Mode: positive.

dict(spectrumId=1, precursorMz=218.1391, charge="1+", productMz=[56.9656,70.0658,72.0815,74.0607,82.0657,84.0449,84.0813,84.9603,95.0607,100.0760,100.9911,101.0600,102.0553,112.0761,116.0708,118.0863,119.0015,126.0549,126.0916,128.0708,130.0501,130.0863,140.0704,141.0545,147.0136,147.1126,148.0603,154.0862,158.0812,165.0070,172.0790,172.0966,183.0176,200.1037,200.1279,218.1383], i=[6,17,9,13,8,12,19,6,17,14,7,9,7,8,25,10,6,5,6,10,8,11,14,17,8,5,27,11,18,9,11,17,9,6,12,100], annotation=["","C4H8N+","C4H10N+","C3H8NO+","C5H8N+","C4H6NO+","C5H10N+","","","C5H10NO+","","C5H9O2+","C4H8NO2+","C6H10NO+","C5H10NO2+","C5H12NO2+","","","C7H12NO+","C6H10NO2+","C5H8NO3+","C6H12NO2+","C7H10NO2+","C7H9O3+","","","C5H10NO4+","C8H12NO2+","C7H12NO3+","","","C8H14NO3+","","","C10H18NO3+","C10H20NO4+ (precursor)"])
Result: Ion formula C10H20NO4+; adduct and structure open. Estimated probability 0.98. Elutes at 0.3 min.

dict(spectrumId=2, precursorMz=234.1337, charge="1+", productMz=[55.0550,60.0452,60.0563,70.0657,72.0813,81.0340,83.0496,84.0449,84.0814,86.0969,98.0605,100.0761,101.0601,116.0710,120.0657,130.0500,130.0860,134.0811,138.0912,148.0968,152.0706,152.1075,154.0859,160.0968,162.0767,170.1176,174.1124,180.1013,188.1281,193.0561,198.1125,211.0663,216.0880,216.1230,216.1590,234.1325], i=[7,7,6,13,20,6,6,9,24,62,10,11,22,15,7,11,15,6,26,12,6,8,7,12,18,9,42,6,17,7,24,7,6,60,14,100], annotation=["C4H7+","C2H6NO+","","C4H8N+","C4H10N+","C5H5O+","C5H7O+","C4H6NO+","C5H10N+","C5H12N+","C5H8NO+","C5H10NO+","C5H9O2+","C5H10NO2+","C4H10NO3+","C5H8NO3+","C6H12NO2+","C5H12NO3+","C8H12NO+","C6H14NO3+","C8H10NO2+","C9H14NO+","C8H12NO2+","C7H14NO3+","C6H12NO4+","C9H16NO2+","C8H16NO3+","C10H14NO2+","C9H18NO3+","","C10H16NO3+","","","C10H18NO4+","","C10H20NO5+ (precursor)"])
Result: Likely formula C10H19NO5 ([M+H]+, ion C10H20NO5+). Estimated probability 0.88. Elutes at 0.4 min.

dict(spectrumId=3, precursorMz=239.1137, charge="1+", productMz=[55.0549,70.0658,72.0814,83.0494,84.0814,101.0601,109.0762,110.0714,114.0665,121.0651,129.1025,135.0916,136.0754,138.0549,139.0500,139.0865,140.0340,140.0704,151.0867,153.1024,165.0548,178.0614,179.0563,179.0821,179.1534,180.0654,181.0968,182.0811,192.1009,193.0976,194.0815,195.1132,220.0965,221.0935,224.0902,239.1131], i=[7,7,4,3,7,15,3,2,3,2,3,7,14,2,4,13,6,2,2,2,3,2,14,3,2,4,3,5,3,7,10,3,5,4,47,100], annotation=["C4H7+","C4H8N+","C4H10N+","C5H7O+","C5H10N+","C5H9O2+","C6H9N2+","C5H8N3+","C4H8N3O+","C8H9O+","C6H13N2O+","C8H11N2+","C8H10NO+","C7H8NO2+","C6H7N2O2+","C7H11N2O+","C6H6NO3+","C7H10NO2+","C8H11N2O+","C8H13N2O+","","C8H8N3O2+","C7H7N4O2+","C9H11N2O2+","","C9H10NO3+","C9H13N2O2+","C9H12NO3+","","","","","C10H12N4O2+•","","C9H12N4O3+•","C10H15N4O3+ (precursor)"])
Result: Ion formula C10H15N4O3+; adduct and structure open. Estimated probability 0.94. Elutes at 0.4 min.

dict(spectrumId=4, precursorMz=248.1131, charge="1+", productMz=[55.0550,60.0452,67.0549,70.0655,72.0815,84.0449,84.0812,85.0653,86.0604,86.0968,95.0858,100.0397,100.0761,101.0599,110.0711,112.0759,113.0964,116.0709,118.0862,130.0862,138.0915,148.0968,150.0580,184.0969,188.1280,202.1071,202.1441,212.1645,230.1024,230.1738,248.1120], i=[8,9,23,18,93,26,35,100,8,8,23,26,22,15,7,13,9,9,20,10,13,16,8,91,27,27,10,12,84,52,12], annotation=["C4H7+","C2H6NO+","C5H7+","C4H8N+","C4H10N+","C4H6NO+","C5H10N+","C5H9O+","C4H8NO+","C5H12N+","C7H11+","C4H6NO2+","C5H10NO+","C5H9O2+","","C6H10NO+","C7H13O+","C5H10NO2+","C5H12NO2+","C6H12NO2+","C8H12NO+","C6H14NO3+","","C9H14NO3+","","C9H16NO4+","","","C10H16NO5+","","C10H18NO6+ (precursor)"])
Result: Likely formula C10H17NO6 ([M+H]+, ion C10H18NO6+). Estimated probability 0.99. Elutes at 0.5 min.

dict(spectrumId=5, precursorMz=170.0447, charge="1+", productMz=[55.0550,56.9656,57.0343,67.0553,69.0343,70.0658,72.0452,79.0548,81.0704,82.0657,83.0496,84.0449,84.0814,86.0968,95.0496,95.0858,96.0448,96.0811,100.0761,109.0649,110.0602,111.0442,111.0555,123.0443,123.0806,124.0397,124.0757,125.0597,125.0709,126.0550,128.0705,142.0860,142.0967,153.0657,164.9843,170.0448], i=[7,5,5,6,5,17,5,5,5,5,6,27,5,6,4,5,100,7,17,5,9,7,13,6,7,11,25,4,6,42,13,10,7,6,9,14], annotation=["C4H7+","","C3H5O+","","C4H5O+","C4H8N+","C3H6NO+","C6H7+","","C5H8N+","C5H7O+","C4H6NO+","","","C6H7O+","","C5H6NO+","","","","","C6H7O2+","","","","C6H6NO2+","","","","C6H8NO2+","","","","","","C7H8NO4+ (precursor)"])
Result: Ion formula C7H8NO4+; adduct and structure open. Estimated probability 1.00. Elutes at 0.5 min.

dict(spectrumId=6, precursorMz=296.1104, charge="1+", productMz=[70.0654,73.9304,81.0453,84.0816,96.9412,120.0808,123.0711,123.0789,123.0919,137.0941,210.1634,296.1103], i=[5,3,5,4,4,8,4,19,8,5,4,100], annotation=["C4H8N+","","","C5H10N+","","C8H10N+","","C6H12NaO+","","C7H14NaO+","","C12H19NNaO6+ (precursor)"])
Result: Ion formula C12H19NNaO6+; adduct and structure open. This ion alone may not settle the call. Estimated probability 0.90. Elutes at 0.6 min.

dict(spectrumId=7, precursorMz=151.1230, charge="1+", productMz=[55.0186,67.0549,79.0549,81.0704,91.0545,94.0655,95.0496,95.0859,105.0701,107.0493,107.9603,109.0652,109.0765,110.0598,122.0606,123.0443,123.0553,123.0803,123.0917,133.0647,136.0987,151.1230], i=[5,5,6,4,6,3,6,10,19,9,3,13,6,4,7,4,3,7,6,6,5,100], annotation=["","C5H7+","C6H7+","C6H9+","C7H7+","C6H8N+","","C7H11+","C8H9+","","","","C6H9N2+","","","","","","C7H11N2+","","C8H12N2+•","C9H15N2+ (precursor)"])
Result: Ion formula C9H15N2+; adduct and structure open. Estimated probability 0.94. Elutes at 0.6 min.

dict(spectrumId=8, precursorMz=245.0917, charge="1+", productMz=[59.9685,70.0658,72.0814,84.0450,86.0972,87.1000,114.0664,132.1016,144.0809,172.0755,182.0602,199.0848,245.0945], i=[4,7,7,7,8,6,25,9,14,100,6,5,17], annotation=["","C4H8N+","","C4H6NO+","","","","","C10H10N+","C11H10NO+","C12H8NO+","","C13H13N2O3+ (precursor)"])
Result: Likely formula C13H12N2O3 ([M+H]+, ion C13H13N2O3+). Estimated probability 0.97. Elutes at 0.7 min.
Structure candidates for C13H12N2O3 [M+H]+, most likely first: O=Cn1c2c(c3ccccc31)CC(C(=O)O)NC2 (24%); O=C1Cc2[nH]c3ccccc3c2CC(C(=O)O)N1 (6%); O=CC1NC(C(=O)O)Cc2c1[nH]c1ccccc21 (in silico) (5%); O=C1C=C2C=CC=C3NC=C(CC(C(=O)O)N1)C23 (4%); none of these (61%)

dict(spectrumId=9, precursorMz=444.2490, charge="1+", productMz=[55.0550,68.1013,72.0815,83.0862,122.0960,126.0912,134.0595,137.0597,141.0916,152.0703,154.0862,166.0865,168.1020,227.1172,228.1241,229.1335,241.1327,250.1438,267.1711,283.1452,301.1542,302.1578,360.1102,426.2412,427.2900,427.8536,444.2488], i=[4,2,10,6,3,8,3,5,3,25,7,7,7,7,4,10,5,17,13,10,100,12,3,8,3,3,44], annotation=["C4H7+","","C4H10N+","C6H11+","","C7H12NO+","","C8H9O2+","","C8H10NO2+","C8H12NO2+","C9H12NO2+","C9H14NO2+","C14H15N2O+","C11H18NO4+","C14H17N2O+","","C14H20NO3+","C14H23N2O3+","C17H19N2O2+","C17H21N2O3+","","","","","","C24H34N3O5+ (precursor)"])
Result: Likely formula C24H33N3O5 ([M+H]+, ion C24H34N3O5+). Estimated probability 0.87. Elutes at 3.4 min.

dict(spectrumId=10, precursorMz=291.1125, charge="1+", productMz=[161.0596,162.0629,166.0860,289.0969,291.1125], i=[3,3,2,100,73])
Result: Formula only (level 4): C18H14N2O2, [M+H]+. Elutes at 4.4 min.

dict(spectrumId=11, precursorMz=562.4573, charge="1+", productMz=[52.0166,57.9352,75.9153,80.9485,100.0761,112.0763,130.8549,171.1496,414.3371,432.3502,544.4501,562.4581], i=[5,5,5,7,20,10,5,8,29,9,17,100], annotation=["","","","","C5H10NO+","C6H10NO+","","C9H19N2O+","C27H44NO2+","C30H44N2+•","","C33H60N3O4+ (precursor)"])
Result: Likely formula C33H59N3O4 ([M+H]+, ion C33H60N3O4+). Estimated probability 0.93. Elutes at 4.6 min.
Structure candidates for C33H59N3O4 [M+H]+, most likely first: CC(=O)NCCCCNCCCNC(=O)CCC(C)C1CCC2C3CCC4CC(O)CCC4(C)C3CC(O)C12C (30%); CC(=O)NCCCCNCCCNC(=O)CCC(C)C1CCC2C3CC(O)C4CC(O)CCC4(C)C3CCC12C (13%); N-acetyl-spermidine-CDCA, CC(=O)NCCCCNCCCNC(=O)CCC(C)C1CCC2C3C(O)CC4CC(O)CCC4(C)C3CCC12C (12%); none of these (45%)

dict(spectrumId=12, precursorMz=363.2529, charge="1+", productMz=[67.0552,81.0706,93.0703,95.0860,105.0702,107.0860,109.1018,119.0857,121.1016,131.0858,133.1013,135.1170,143.0854,145.1012,147.1170,153.0915,157.1012,159.1172,161.1324,173.1322,175.1116,177.1277,185.1319,187.1496,199.1479,207.1387,211.1495,225.1638,253.1952,271.2047,291.2107,309.2215,327.2321,328.2368,345.2422,346.2458], i=[7,14,12,19,19,9,8,8,16,6,19,13,7,13,16,7,10,38,12,9,6,11,9,5,10,5,7,7,44,17,8,9,56,8,100,11], annotation=["C5H7+","C6H9+","C7H9+","C7H11+","C8H9+","C8H11+","C8H13+","C9H11+","C9H13+","C10H11+","C10H13+","C10H15+","C11H11+","C11H13+","C11H15+","C9H13O2+","C12H13+","C12H15+","C12H17+","C13H17+","C12H15O+","","C14H17+","","C15H19+","C13H19O2+","","","","","","","C22H31O2+","","C22H33O3+",""])
Result: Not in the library, but it fragments like pregnenolone (CC(=O)C1CCC2C3CC=C4CC(O)CCC4(C)C3CCC12C) offset by +46.0055 = +CH2O2. That gives C22H34O4 ([M+H]+). The formula is firmer than the structure. Elutes at 4.6 min.

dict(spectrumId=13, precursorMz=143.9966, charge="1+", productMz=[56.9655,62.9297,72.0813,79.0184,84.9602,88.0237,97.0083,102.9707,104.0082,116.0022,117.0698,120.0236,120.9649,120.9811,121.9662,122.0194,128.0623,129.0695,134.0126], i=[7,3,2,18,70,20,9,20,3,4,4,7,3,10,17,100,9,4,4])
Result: Unknown. Elutes at 5.0 min.

dict(spectrumId=14, precursorMz=813.6220, charge="1+", productMz=[81.0705,95.0860,109.1013,115.0758,121.1013,135.1167,147.1172,149.1326,151.1114,161.1322,163.1477,167.0300,175.1483,187.1490,189.1638,201.1637,235.1698,289.2161,339.2676,340.0588,371.2942,372.2977,768.2455], i=[24,5,7,9,11,14,5,13,6,29,6,5,21,5,6,5,14,7,6,6,100,12,6], annotation=["C6H9+","C7H11+","C8H13+","C6H11O2+","C9H13+","C10H15+","C11H15+","C11H17+","C10H15O+","C12H17+","C12H19+","","C13H19+","C14H19+","C14H21+","C15H21+","C15H23O2+","C19H29O2+","C24H35O+","","C25H39O2+","",""])
Result: Ion formula C50H85O8+; adduct and structure open. Likely class: Steroids and steroid derivatives. Estimated probability 1.00. Elutes at 6.1 min.
Structure candidates for C25H42O4 [2M+H]+, most likely first: COC(=O)CCC(C)C1CCC2C3CC(O)C4CC(O)CCC4(C)C3CCC12C (21%); COC(=O)CCC(C)C1CCC2C3C(O)CC4CC(O)CCC4(C)C3CCC12C (14%); Methyl Deoxycholate, COC(=O)CCC(C)C1CCC2C3CCC4CC(O)CCC4(C)C3CC(O)C12C (4%); COC(=O)CCC(C)C1CCC2C3CCC4CC(O)CCC4(C)C3C(O)CC12C (4%); COC(=O)CCC(C)C1CCC2C3CCC4(O)CC(O)CCC4(C)C3CCC12C (3%); none of these (54%)

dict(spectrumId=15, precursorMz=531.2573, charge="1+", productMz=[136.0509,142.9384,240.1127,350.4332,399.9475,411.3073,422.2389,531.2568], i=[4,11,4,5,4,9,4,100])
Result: No annotation. Elutes at 6.5 min.

dict(spectrumId=16, precursorMz=430.3896, charge="1+", productMz=[57.0706,71.0863,85.1016,149.0964,151.0752,311.2943,312.2967,430.3886], i=[5,2,2,9,3,100,11,21], annotation=["C4H9+","","","C10H13O+","","C20H39O2+","","C25H52NO4+ (precursor)"])
Result: Ion formula C25H52NO4+; adduct and structure open. Likely class: Fatty Acyls. Estimated probability 0.93. Elutes at 7.3 min.
Structure candidates for C25H52NO4 [M]+, most likely first: bis(2-hydroxyethyl)-methyl-(2-octadecanoyloxyethyl)azanium, CCCCCCCCCCCCCCCCCC(=O)OCC[N+](C)(CCO)CCO (36%); none of these (64%)

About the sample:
Sample origin: Rattus norvegicus
Instrument: Q Exactive
Sample: latitude and longitude as deposited: 42.06 N, 87.67 W; extract: methanol-water methanol-water (1:1); strain: Sprague Dawley; treatment: control diet; material: feces; time: time point 2; method: C18 reverse phase, positive mode, Q Exactive
Data set: ONR Primary - Stool and Plasma
Keywords: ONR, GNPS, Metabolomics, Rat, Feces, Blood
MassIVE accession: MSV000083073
